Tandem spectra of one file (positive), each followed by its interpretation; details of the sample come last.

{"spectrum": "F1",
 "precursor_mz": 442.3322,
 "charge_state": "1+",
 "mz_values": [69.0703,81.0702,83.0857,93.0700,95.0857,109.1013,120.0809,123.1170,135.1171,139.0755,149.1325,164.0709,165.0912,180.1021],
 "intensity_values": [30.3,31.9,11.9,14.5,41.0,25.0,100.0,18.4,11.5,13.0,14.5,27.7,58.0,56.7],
 "label": ["C5H9+","C6H9+","C6H11+","C7H9+","C7H11+","C8H13+","C8H10N+","C9H15+","C10H15+","C8H11O2+","C11H17+","C9H10NO2+","C10H13O2+","C10H14NO2+"]}
C28H44NO3+; most likely C28H43NO3 as [M+H]+. No structure assigned. Class: Carboxylic acids and derivatives. Estimated probability 0.93. Eluted at 414 s.

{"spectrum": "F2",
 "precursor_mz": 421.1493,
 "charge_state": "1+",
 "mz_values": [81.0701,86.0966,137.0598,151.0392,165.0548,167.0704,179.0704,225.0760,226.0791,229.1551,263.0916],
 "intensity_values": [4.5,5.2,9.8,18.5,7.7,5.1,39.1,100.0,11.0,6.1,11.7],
 "label": ["C6H9+","","C8H9O2+","C8H7O3+","C9H9O3+","C9H11O3+","C10H11O3+","C11H13O5+ (loss of C10H12O4)","","","C14H15O5+ (loss of C7H10O4)"]}
Ion formula C21H25O9+; adduct and structure open. Estimated probability 0.99. Eluted at 188 s.

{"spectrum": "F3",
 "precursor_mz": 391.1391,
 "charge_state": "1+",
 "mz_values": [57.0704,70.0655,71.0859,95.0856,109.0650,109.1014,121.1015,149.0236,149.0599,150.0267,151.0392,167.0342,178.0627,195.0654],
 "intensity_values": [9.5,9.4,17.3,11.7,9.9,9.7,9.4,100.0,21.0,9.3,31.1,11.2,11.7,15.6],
 "label": ["C4H9+","","C5H11+","C7H11+","C7H9O+","C8H13+","C9H13+","C8H5O3+","C9H9O2+","","C8H7O3+","C8H7O4+","C10H10O3+•","C10H11O4+ (loss of C10H12O4)"]}
C20H23O8+; most likely C20H22O8 as [M+H]+. No structure assigned. Estimated probability 0.93. Eluted at 184 s.

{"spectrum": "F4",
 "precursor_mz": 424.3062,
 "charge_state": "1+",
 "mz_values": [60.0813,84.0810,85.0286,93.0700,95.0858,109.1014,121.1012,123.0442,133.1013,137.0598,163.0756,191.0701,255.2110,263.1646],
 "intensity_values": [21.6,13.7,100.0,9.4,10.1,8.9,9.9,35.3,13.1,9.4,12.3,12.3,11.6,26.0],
 "label": ["C3H10N+","C5H10N+","C4H5O2+","C7H9+","C7H11+","C8H13+","C9H13+","C7H7O2+","C10H13+","C8H9O2+","C10H11O2+","C11H11O3+","","C16H23O3+ (loss of C8H19NO2)"]}
CAR 17:3;O, C24H41NO5, [M+H]+; acylcarnitine by its class-specific fragments. Only the carbons, unsaturation and extra oxygens of the chain are known. Eluted at 205 s.

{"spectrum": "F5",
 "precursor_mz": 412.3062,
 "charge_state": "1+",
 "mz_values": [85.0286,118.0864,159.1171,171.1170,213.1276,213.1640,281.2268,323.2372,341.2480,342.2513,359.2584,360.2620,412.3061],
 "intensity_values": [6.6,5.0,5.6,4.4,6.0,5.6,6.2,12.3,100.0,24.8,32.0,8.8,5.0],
 "label": ["C4H5O2+","","C12H15+","C13H15+","C15H17O+ (loss of C8H25NO4)","C16H21+ (loss of C7H21NO5)","C21H29+ (loss of C2H13NO5)","C23H31O+ (loss of H11NO4)","C23H33O2+ (loss of H9NO3)","","C23H35O3+ (loss of 2 H2O + NH3)","","C23H42NO5+ precursor"]}
Ion formula C23H42NO5+; adduct and structure open. Estimated probability 1.00. Eluted at 231 s.

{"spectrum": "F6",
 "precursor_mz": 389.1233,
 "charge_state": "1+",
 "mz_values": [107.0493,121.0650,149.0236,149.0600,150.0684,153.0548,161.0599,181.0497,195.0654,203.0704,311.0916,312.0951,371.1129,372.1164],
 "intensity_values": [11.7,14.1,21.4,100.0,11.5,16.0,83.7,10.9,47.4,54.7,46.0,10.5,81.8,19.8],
 "label": ["C7H7O+","C8H9O+","C8H5O3+","C9H9O2+","C9H10O2+•","C8H9O3+","C10H9O2+","C9H9O4+","C10H11O4+ (loss of C10H10O4)","C12H11O3+ (loss of C8H10O5)","C18H15O5+ (loss of C2H6O3)","","C20H19O7+ (loss of H2O)",""]}
Ion formula C20H21O8+; adduct and structure open. Estimated probability 0.97. Eluted at 197 s.

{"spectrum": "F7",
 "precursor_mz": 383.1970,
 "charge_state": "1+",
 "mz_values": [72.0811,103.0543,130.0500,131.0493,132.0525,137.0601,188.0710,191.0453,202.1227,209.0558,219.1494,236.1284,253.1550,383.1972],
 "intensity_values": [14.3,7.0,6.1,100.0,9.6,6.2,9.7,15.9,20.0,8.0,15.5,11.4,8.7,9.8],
 "label": ["C4H10N+","C8H7+","C5H8NO3+","C9H7O+","","C8H9O2+","C11H10NO2+ (loss of C11H17NO2)","C9H7N2O3+ (loss of C13H20O)","C13H16NO+ (loss of C9H11NO3)","C9H9N2O4+ (loss of C13H18)","C13H19N2O+ (loss of C9H8O3)","C13H18NO3+ (loss of C9H9NO)","C13H21N2O3+ (loss of C9H6O)","C22H27N2O4+ precursor"]}
C22H27N2O4+; most likely C22H26N2O4 as [M+H]+. No structure assigned. Class: Cinnamic acids and derivatives. Estimated probability 0.92. Eluted at 201 s.
Possible structures for C22H26N2O4 [M+H]+ (probability): O=C(C=Cc1ccccc1)NCCCCNC(=O)CCc1ccc(O)c(O)c1 (in silico) (19%); not listed (81%)

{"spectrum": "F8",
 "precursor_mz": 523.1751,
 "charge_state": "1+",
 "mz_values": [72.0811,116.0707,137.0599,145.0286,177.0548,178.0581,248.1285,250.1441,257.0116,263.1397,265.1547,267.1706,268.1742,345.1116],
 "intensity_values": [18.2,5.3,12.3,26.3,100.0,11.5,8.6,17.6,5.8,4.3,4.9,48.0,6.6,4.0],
 "label": ["C4H10N+","C5H10NO2+","C8H9O2+","C9H5O2+","C10H9O3+","","C14H18NO3+","C14H20NO3+","C10H9O6S+","C14H19N2O3+","C14H21N2O3+","C14H23N2O3+","",""]}
C24H31N2O9S+; most likely C24H30N2O9S as [M+H]+. No structure assigned. Estimated probability 0.95. Eluted at 168 s.
Possible structures for C24H30N2O9S [M+H]+ (probability): COc1cc(CCC(=O)NCCCCNC(=O)C=Cc2ccc(OS(=O)(=O)O)c(OC)c2)ccc1O (in silico) (18%); not listed (82%)

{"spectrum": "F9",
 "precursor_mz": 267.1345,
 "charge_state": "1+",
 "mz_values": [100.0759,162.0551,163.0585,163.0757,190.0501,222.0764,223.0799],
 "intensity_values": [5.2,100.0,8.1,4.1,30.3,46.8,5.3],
 "label": ["C5H10NO+ (loss of C8H9NO3)","C9H8NO2+ (loss of C4H11NO2)","","C10H11O2+ (loss of C3H8N2O2)","C10H8NO3+ (loss of C3H11NO)","C11H12NO4+ (loss of C2H7N)",""]}
Ion formula C13H19N2O4+; adduct and structure open. Estimated probability 0.97. Eluted at 155 s.

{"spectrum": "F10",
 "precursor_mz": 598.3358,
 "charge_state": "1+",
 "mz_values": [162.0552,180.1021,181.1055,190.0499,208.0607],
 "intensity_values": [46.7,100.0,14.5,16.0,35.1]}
No annotation. Eluted at 259 s.

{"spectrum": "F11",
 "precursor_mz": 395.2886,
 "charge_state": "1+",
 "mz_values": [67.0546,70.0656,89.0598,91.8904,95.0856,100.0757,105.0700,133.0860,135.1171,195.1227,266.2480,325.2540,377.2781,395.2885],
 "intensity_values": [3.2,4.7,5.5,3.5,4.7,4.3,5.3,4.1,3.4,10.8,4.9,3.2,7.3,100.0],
 "label": ["C5H7+","C4H8N+","","","C7H11+","C5H10NO+","C8H9+","","C10H15+","","C17H32NO+ (loss of C3H8NNaO3)","","C20H38N2NaO3+ (loss of H2O)","C20H40N2NaO4+ precursor"]}
C20H40N2NaO4+; most likely C20H40N2O4 as [M+Na]+. No structure assigned. Class: Carboxylic acids and derivatives. Another ion of the same compound would help confirm this. Estimated probability 0.90. Eluted at 253 s.

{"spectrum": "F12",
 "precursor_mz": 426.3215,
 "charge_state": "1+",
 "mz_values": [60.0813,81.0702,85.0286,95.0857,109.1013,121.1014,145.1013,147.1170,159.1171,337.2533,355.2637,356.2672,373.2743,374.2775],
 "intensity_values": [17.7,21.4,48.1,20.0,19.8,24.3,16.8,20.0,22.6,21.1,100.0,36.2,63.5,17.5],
 "label": ["C3H10N+","C6H9+","C4H5O2+","C7H11+","C8H13+","C9H13+","C11H13+","C11H15+","C12H15+","C24H33O+ (loss of H11NO4)","C24H35O2+ (loss of H9NO3)","","C24H37O3+ (loss of 2 H2O + NH3)",""]}
[M+H]+ of CAR 17:2;O, C24H43NO5 (rule-based lipid annotation). Eluted at 227 s.

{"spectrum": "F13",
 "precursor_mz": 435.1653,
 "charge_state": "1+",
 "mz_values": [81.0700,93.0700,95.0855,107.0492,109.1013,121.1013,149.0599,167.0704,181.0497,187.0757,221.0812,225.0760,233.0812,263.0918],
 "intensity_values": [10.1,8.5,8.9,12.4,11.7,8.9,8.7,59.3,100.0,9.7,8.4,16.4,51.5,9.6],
 "label": ["C6H9+","C7H9+","C7H11+","C7H7O+","C8H13+","C9H13+","C9H9O2+","C9H11O3+","C9H9O4+","C12H11O2+","C12H13O4+","C11H13O5+","C13H13O4+","C14H15O5+ (loss of C8H12O4)"]}
C22H27O9+; most likely C22H26O9 as [M+H]+. No structure assigned. Estimated probability 0.92. Eluted at 181 s.
Possible structures for C22H26O9 [M+H]+ (probability): Ciwujiatone, COc1cc(C(=O)C2COC(c3cc(OC)c(O)c(OC)c3)C2CO)cc(OC)c1O (49%); not listed (51%)

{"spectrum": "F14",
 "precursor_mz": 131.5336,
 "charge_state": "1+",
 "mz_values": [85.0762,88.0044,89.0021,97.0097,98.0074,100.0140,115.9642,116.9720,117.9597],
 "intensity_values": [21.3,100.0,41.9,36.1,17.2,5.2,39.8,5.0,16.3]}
Unassigned. Eluted at 469 s.

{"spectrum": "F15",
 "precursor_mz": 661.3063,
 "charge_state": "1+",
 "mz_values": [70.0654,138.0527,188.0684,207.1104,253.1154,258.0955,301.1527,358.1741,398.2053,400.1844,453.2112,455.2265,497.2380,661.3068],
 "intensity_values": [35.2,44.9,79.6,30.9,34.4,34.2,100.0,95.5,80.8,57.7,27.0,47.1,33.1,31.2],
 "label": ["C4H8N+","C5H9NNaO2+","C9H11NNaO2+","C9H16N2NaO2+","","C9H17NNaO6+","C15H22N2NaO3+","C17H25N3NaO4+","C20H29N3NaO4+","C19H27N3NaO5+","","","","C30H46N4NaO11+ precursor"]}
C30H46N4NaO11+; most likely C30H46N4O11 as [M+Na]+. No structure assigned. Class: Carboxylic acids and derivatives. Estimated probability 0.93. Eluted at 158 s.
Possible structures for C30H46N4O11 [M+Na]+ (probability): CC(C)CC(NC(=O)C(NCC(=O)C(O)C(O)C(O)CO)C(C)O)C(=O)NC(Cc1ccccc1)C(=O)N1CCCC1C(=O)O (in silico) (15%); not listed (85%)

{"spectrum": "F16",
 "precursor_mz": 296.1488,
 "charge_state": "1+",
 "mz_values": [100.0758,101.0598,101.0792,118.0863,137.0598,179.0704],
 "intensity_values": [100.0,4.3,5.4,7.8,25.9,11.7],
 "label": ["C5H10NO+ (loss of C10H12O4)","C5H9O2+ (loss of C10H13NO3)","","C5H12NO2+ (loss of C10H10O3)","C8H9O2+ (loss of C7H13NO3)","C10H11O3+ (loss of C5H11NO2)"]}
C15H22NO5+; most likely C15H21NO5 as [M+H]+. No structure assigned. Class: Phenols. Estimated probability 0.98. Eluted at 148 s.
Possible structures for C15H21NO5 [M+H]+ (probability): COc1cc(CCC(=O)NCCCCC(=O)O)ccc1O (in silico) (20%); not listed (80%)

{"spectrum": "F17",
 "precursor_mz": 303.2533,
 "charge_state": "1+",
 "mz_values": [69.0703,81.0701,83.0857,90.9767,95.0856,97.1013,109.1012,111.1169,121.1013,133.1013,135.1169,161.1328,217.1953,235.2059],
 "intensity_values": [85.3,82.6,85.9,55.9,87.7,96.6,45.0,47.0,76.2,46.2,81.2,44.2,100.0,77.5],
 "label": ["C5H9+","C6H9+","C6H11+","","C7H11+","C7H13+","C8H13+ (loss of C9H22O4)","C8H15+ (loss of C9H20O4)","C9H13+ (loss of C8H22O4)","C10H13+ (loss of C7H22O4)","C10H15+ (loss of C7H20O4)","C12H17+ (loss of C5H18O4)","C16H25+ (loss of CH10O4)","C16H27O+ (loss of CH8O3)"]}
C17H35O4+; most likely C17H34O4 as [M+H]+. No structure assigned. Class: Fatty Acyls. Estimated probability 1.00. Eluted at 267 s.
Possible structures for C17H34O4 [M+H]+ (probability): methyl 10,16-dihydroxyhexadecanoate, COC(=O)CCCCCCCCC(O)CCCCCCO (28%); methyl 9,16-dihydroxyhexadecanoate, COC(=O)CCCCCCCC(O)CCCCCCCO (14%); methyl 7,16-dihydroxyhexadecanoate, COC(=O)CCCCCC(O)CCCCCCCCCO (4%); methyl 8,16-dihydroxyhexadecanoate, COC(=O)CCCCCCC(O)CCCCCCCCO (3%); not listed (51%)

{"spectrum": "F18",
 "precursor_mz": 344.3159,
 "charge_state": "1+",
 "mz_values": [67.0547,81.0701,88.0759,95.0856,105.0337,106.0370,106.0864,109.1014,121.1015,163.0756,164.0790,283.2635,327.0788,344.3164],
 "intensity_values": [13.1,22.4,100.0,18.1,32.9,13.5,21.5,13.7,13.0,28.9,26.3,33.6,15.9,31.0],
 "label": ["C5H7+","C6H9+","C4H10NO+","C7H11+","","","C4H12NO2+","C8H13+","C9H13+","","","C18H35O2+ (loss of C2H7NO)","","C20H42NO3+ precursor"]}
C20H42NO3+; most likely C20H41NO3 as [M+H]+. No structure assigned. Class: Fatty Acyls. Estimated probability 0.90. Eluted at 314 s.
Possible structures for C20H41NO3 [M+H]+ (probability): N,N-bis(2-hydroxyethyl)hexadecanamide, CCCCCCCCCCCCCCCC(=O)N(CCO)CCO (55%); 2-(2-hydroxyethylamino)ethyl hexadecanoate, CCCCCCCCCCCCCCCC(=O)OCCNCCO (in silico) (4%); not listed (41%)

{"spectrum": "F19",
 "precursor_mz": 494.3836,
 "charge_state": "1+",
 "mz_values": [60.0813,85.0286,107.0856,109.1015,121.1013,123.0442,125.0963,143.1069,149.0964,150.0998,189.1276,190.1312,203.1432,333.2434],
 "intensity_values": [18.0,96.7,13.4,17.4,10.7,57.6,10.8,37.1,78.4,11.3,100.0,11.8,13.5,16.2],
 "label": ["C3H10N+","C4H5O2+","C8H11+","C8H13+","C9H13+","C7H7O2+","C8H13O+","C8H15O2+","C10H13O+","","C13H17O+","","C14H19O+","C21H33O3+ (loss of C8H19NO2)"]}
Level 3: CAR 22:3;O | C29H51NO5 | [M+H]+. Only the carbons, unsaturation and extra oxygens of the chain are known. Eluted at 255 s.

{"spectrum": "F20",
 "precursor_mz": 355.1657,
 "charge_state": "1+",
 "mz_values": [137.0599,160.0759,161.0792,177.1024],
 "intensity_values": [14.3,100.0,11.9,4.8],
 "label": ["C8H9O2+","C10H10NO+ (loss of C10H13NO3)","","C10H13N2O+ (loss of C10H10O3)"]}
Ion formula C20H23N2O4+; adduct and structure open. Class: Phenols. Estimated probability 0.99. Eluted at 179 s.

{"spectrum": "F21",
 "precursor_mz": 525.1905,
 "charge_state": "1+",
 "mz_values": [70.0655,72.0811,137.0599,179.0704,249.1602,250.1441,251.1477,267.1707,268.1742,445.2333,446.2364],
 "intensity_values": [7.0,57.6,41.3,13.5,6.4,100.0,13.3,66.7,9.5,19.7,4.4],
 "label": ["C4H8N+","C4H10N+","C8H9O2+","C10H11O3+","C14H21N2O2+","C14H20NO3+","","C14H23N2O3+","","C24H33N2O6+ (loss of SO3)",""]}
C24H33N2O9S+; most likely C24H32N2O9S as [M+H]+. No structure assigned. Estimated probability 0.94. Eluted at 159 s.
Possible structures for C24H32N2O9S [M+H]+ (probability): COc1cc(CCC(=O)NCCCCNC(=O)CCc2ccc(OS(=O)(=O)O)c(OC)c2)ccc1O (in silico) (22%); not listed (78%)

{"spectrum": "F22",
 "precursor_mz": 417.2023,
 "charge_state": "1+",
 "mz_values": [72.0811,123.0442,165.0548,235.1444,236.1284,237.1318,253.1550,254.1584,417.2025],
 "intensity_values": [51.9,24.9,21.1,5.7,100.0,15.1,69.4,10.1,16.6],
 "label": ["C4H10N+","C7H7O2+","C9H9O3+","C13H19N2O2+ (loss of C9H10O4)","C13H18NO3+ (loss of C9H11NO3)","","C13H21N2O3+ (loss of C9H8O3)","","C22H29N2O6+ precursor"]}
C22H29N2O6+; most likely C22H28N2O6 as [M+H]+. No structure assigned. Class: Phenols. Estimated probability 0.98. Eluted at 150 s.
Possible structures for C22H28N2O6 [M+H]+ (probability): O=C(CCc1ccc(O)c(O)c1)NCCCCNC(=O)CCc1ccc(O)c(O)c1 (in silico) (20%); O=C(CCc1ccc(O)cc1O)NCCCCNC(=O)CCc1ccc(O)cc1O (4%); not listed (76%)

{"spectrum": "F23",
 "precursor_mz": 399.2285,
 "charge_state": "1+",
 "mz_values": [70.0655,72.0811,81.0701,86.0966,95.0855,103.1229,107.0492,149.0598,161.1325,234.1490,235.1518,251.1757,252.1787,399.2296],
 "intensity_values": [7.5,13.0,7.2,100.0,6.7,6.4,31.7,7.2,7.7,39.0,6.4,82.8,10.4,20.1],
 "label": ["C4H8N+","C4H10N+","C6H9+","C5H12N+","C7H11+","C5H15N2+","C7H7O+","C9H9O2+","C12H17+","C14H20NO2+ (loss of C9H11NO2)","","C14H23N2O2+ (loss of C9H8O2)","","C23H31N2O4+ precursor"]}
C23H31N2O4+; most likely C23H30N2O4 as [M+H]+. No structure assigned. Class: Phenols. Estimated probability 0.93. Eluted at 183 s.

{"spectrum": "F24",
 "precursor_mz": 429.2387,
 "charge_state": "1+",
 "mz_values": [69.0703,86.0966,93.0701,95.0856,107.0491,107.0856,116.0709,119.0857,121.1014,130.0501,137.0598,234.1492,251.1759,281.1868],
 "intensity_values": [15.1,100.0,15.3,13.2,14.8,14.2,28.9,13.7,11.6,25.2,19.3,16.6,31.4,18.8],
 "label": ["C5H9+","C5H12N+","C7H9+","C7H11+","C7H7O+","C8H11+","C5H10NO2+","C9H11+","C9H13+","C5H8NO3+","C8H9O2+","C14H20NO2+ (loss of C10H13NO3)","C14H23N2O2+ (loss of C10H10O3)","C15H25N2O3+ (loss of C9H8O2)"]}
C24H33N2O5+; most likely C24H32N2O5 as [M+H]+. No structure assigned. Class: Phenols. Estimated probability 0.92. Eluted at 186 s.
Possible structures for C24H32N2O5 [M+H]+ (probability): COc1cc(CCC(=O)NCCCCCNC(=O)CCc2ccc(O)cc2)ccc1O (in silico) (22%); not listed (78%)

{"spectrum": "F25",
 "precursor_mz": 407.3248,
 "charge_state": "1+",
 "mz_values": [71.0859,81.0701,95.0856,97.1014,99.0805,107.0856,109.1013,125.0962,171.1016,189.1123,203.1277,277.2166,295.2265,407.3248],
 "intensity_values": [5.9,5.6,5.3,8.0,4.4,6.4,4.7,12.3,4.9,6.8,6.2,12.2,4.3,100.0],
 "label": ["C5H11+","C6H9+","C7H11+","C7H13+","C6H11O+","C8H11+","C8H13+","C8H13O+","C9H15O3+","","","","C18H31O3+ (loss of C4H13N2Na)","C22H44N2NaO3+ precursor"]}
C22H44N2NaO3+; most likely C22H44N2O3 as [M+Na]+. No structure assigned. Another ion of the same compound would help confirm this. Estimated probability 0.91. Eluted at 242 s.

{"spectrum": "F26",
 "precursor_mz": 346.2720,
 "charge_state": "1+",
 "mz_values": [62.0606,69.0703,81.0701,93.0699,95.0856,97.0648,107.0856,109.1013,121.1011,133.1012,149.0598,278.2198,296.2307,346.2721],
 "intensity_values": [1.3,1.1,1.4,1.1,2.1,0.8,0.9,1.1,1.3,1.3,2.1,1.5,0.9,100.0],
 "label": ["C2H8NO+","C5H9+","C6H9+","C7H9+","C7H11+","C6H9O+","C8H11+","C8H13+","C9H13+","C10H13+","","","","C20H37NNaO2+ precursor"]}
Ion formula C20H37NNaO2+; adduct and structure open. Another ion of the same compound would help confirm this. Estimated probability 0.90. Eluted at 347 s.

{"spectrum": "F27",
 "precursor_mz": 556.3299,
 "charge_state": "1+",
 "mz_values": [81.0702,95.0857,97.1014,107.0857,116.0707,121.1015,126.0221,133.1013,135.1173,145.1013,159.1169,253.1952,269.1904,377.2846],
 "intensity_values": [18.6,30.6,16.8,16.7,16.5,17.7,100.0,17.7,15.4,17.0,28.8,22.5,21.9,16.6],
 "label": ["C6H9+","C7H11+","","C8H11+","","C9H13+","C2H8NO3S+","C10H13+","C10H15+","C11H13+","C12H15+","","C19H25O+","C27H37O+ (loss of C2H13NO6S)"]}
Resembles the [M+H]+ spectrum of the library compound (CC(CCC(=O)NCCS(=O)(=O)O)C1CCC2C3CCC4CC(O)CCC4(C)C3CC(=O)C12C, m/z 498.2884); the precursor differs by +C3H6O. That gives C29H49NO7S ([M+H]+). The link is tentative. Eluted at 219 s.

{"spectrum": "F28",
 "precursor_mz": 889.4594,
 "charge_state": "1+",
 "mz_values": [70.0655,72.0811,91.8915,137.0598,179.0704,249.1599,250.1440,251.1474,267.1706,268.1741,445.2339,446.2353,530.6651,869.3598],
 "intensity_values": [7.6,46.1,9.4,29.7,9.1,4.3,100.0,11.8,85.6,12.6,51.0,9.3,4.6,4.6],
 "label": ["C4H8N+","C4H10N+","","C8H9O2+","C10H11O3+","C14H21N2O2+","C14H20NO3+","","C14H23N2O3+","","C24H33N2O6+","","",""]}
Ion formula C48H65N4O12+; adduct and structure open. Class: Phenols. Estimated probability 0.99. Eluted at 177 s.

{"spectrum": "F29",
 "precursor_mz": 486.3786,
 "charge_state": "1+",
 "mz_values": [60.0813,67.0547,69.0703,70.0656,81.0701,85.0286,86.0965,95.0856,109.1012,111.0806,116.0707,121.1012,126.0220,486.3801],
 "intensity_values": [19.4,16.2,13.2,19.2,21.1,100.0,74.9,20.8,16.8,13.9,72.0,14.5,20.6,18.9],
 "label": ["C3H10N+","C5H7+","C5H9+","C4H8N+","C6H9+","C4H5O2+","C5H12N+","C7H11+","C8H13+","C7H11O+","C5H10NO2+","C9H13+","","C27H52NO6+ precursor"]}
acylcarnitine; CAR 20:1;O2; C27H51NO6; [M+H]+. Eluted at 258 s.

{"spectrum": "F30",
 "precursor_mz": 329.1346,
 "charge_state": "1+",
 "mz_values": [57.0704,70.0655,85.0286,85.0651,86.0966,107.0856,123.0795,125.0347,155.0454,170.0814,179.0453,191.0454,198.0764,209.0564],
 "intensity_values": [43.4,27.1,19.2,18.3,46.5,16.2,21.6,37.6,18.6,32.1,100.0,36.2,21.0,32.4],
 "label": ["C4H9+","C4H8N+","C4H5O2+","C5H9O+","C5H12N+","C8H11+","","C5H5N2O2+","C6H7N2O3+ (loss of C8H14O4)","C8H12NO3+ (loss of C6H9NO4)","C8H7N2O3+ (loss of C6H14O4)","","C9H12NO4+ (loss of C5H9NO3)","C9H9N2O4+ (loss of C5H12O3)"]}
C14H21N2O7+; most likely C14H20N2O7 as [M+H]+. No structure assigned. Estimated probability 0.96. Eluted at 152 s.
Possible structures for C14H20N2O7 [M+H]+ (probability): CC(C)(C)C(=O)n1cc(C2OC(CO)C(O)C2O)c(=O)[nH]c1=O (6%); CC(C)(C)C(=O)C1(c2c[nH]c(=O)[nH]c2=O)OC(CO)C(O)C1O (5%); not listed (89%)

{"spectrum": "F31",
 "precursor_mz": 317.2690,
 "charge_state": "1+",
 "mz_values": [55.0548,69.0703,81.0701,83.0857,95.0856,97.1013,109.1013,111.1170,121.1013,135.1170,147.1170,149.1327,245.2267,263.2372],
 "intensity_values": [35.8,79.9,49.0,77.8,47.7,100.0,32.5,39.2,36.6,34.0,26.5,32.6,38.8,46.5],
 "label": ["C4H7+","C5H9+","C6H9+","C6H11+","C7H11+","C7H13+","C8H13+","C8H15+","C9H13+ (loss of C9H24O4)","C10H15+ (loss of C8H22O4)","C11H15+ (loss of C7H22O4)","C11H17+ (loss of C7H20O4)","","C18H31O+ (loss of 3 H2O)"]}
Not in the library, but it fragments like FA 18:1;O2 offset by +2.0157 = +H2. Formula C18H36O4, [M+H]+. The link is tentative. Eluted at 258 s.

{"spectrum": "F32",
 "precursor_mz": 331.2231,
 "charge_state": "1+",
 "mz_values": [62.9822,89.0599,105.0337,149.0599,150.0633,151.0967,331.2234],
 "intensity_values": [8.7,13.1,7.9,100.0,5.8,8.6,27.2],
 "label": ["","C4H9O2+","C7H5O+","C9H9O2+ (loss of C7H22N2O3)","","C6H15O4+ (loss of C10H16N2O)","C16H31N2O5+ precursor"]}
Level 4: C16H30N2O5 | [M+H]+. Eluted at 369 s.

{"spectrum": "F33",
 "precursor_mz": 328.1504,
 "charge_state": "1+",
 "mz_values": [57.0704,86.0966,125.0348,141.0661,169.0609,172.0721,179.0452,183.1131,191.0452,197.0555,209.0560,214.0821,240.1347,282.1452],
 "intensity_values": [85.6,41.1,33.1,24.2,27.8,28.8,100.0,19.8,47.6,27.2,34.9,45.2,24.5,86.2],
 "label": ["C4H9+","C5H12N+","C5H5N2O2+","C6H9N2O2+ (loss of C8H13NO4)","C7H9N2O3+ (loss of C7H13NO3)","C6H10N3O3+ (loss of C8H12O3)","C8H7N2O3+ (loss of C6H15NO3)","C9H15N2O2+ (loss of C5H7NO4)","","C8H9N2O4+ (loss of C6H13NO2)","C9H9N2O4+ (loss of C5H13NO2)","C8H12N3O4+ (loss of C6H10O2)","C11H18N3O3+ (loss of C3H4O3)","C13H20N3O4+ (loss of CH2O2)"]}
Tentative composition C14H22N3O6+. Estimated probability 0.69. Eluted at 149 s.

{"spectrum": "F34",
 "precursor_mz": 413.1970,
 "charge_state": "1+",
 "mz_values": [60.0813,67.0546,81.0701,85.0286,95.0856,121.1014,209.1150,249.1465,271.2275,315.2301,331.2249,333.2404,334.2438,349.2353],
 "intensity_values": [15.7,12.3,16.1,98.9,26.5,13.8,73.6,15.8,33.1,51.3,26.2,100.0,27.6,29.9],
 "label": ["","C5H7+","C6H9+","C4H5O2+","C7H11+","C9H13+","C10H18NaO3+","C13H22NaO3+ (loss of C6H12O3S)","C16H31O3+ (loss of C3H3NaO3S)","C19H32NaO2+ (loss of H2O4S)","C19H32NaO3+ (loss of H2O3S)","C19H34NaO3+ (loss of SO3)","","C19H34NaO4+ (loss of O2S)"]}
C19H34NaO6S+; most likely C19H34O6S as [M+Na]+. No structure assigned. Estimated probability 0.92. Eluted at 259 s.

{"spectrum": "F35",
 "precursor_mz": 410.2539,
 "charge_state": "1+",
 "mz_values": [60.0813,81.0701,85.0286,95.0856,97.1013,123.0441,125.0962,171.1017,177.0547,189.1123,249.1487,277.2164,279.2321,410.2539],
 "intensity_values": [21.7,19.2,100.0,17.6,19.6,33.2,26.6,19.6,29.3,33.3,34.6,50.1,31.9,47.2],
 "label": ["C3H10N+","C6H9+","C4H5O2+","C7H11+","C7H13+","C7H7O2+","C8H13O+","C9H15O3+","C10H9O3+","C9H17O4+","C15H21O3+ (loss of C7H15NO3)","C18H29O2+ (loss of C4H7NO4)","C18H31O2+ (loss of C4H5NO4)","C22H36NO6+ precursor"]}
Fragments are those of a acylcarnitine. Mass fits CAR 15:4;O2, C22H35NO6, as [M+H]+. Eluted at 194 s.

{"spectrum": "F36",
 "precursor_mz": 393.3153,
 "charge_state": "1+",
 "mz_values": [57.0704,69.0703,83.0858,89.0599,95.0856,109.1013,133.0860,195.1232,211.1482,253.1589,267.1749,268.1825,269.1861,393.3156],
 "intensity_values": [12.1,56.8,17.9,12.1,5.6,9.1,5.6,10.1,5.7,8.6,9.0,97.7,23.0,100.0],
 "label": ["C4H9+","C5H9+","C6H11+","","C7H11+","C8H13+","","","C16H19+ (loss of C12H22O)","C18H21O+ (loss of C10H20)","C19H23O+ (loss of C9H18)","C19H24O+•","","C28H41O+ precursor"]}
Ion formula C28H41O+; adduct and structure open. Estimated probability 0.95. Eluted at 473 s.

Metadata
Sample origin: Mus musculus
Acquired on: Q Exactive
Material: feces
Method: C18 positive mode DDA Q Exactive
Data set: Maternal Infant Mouse Antibiotics
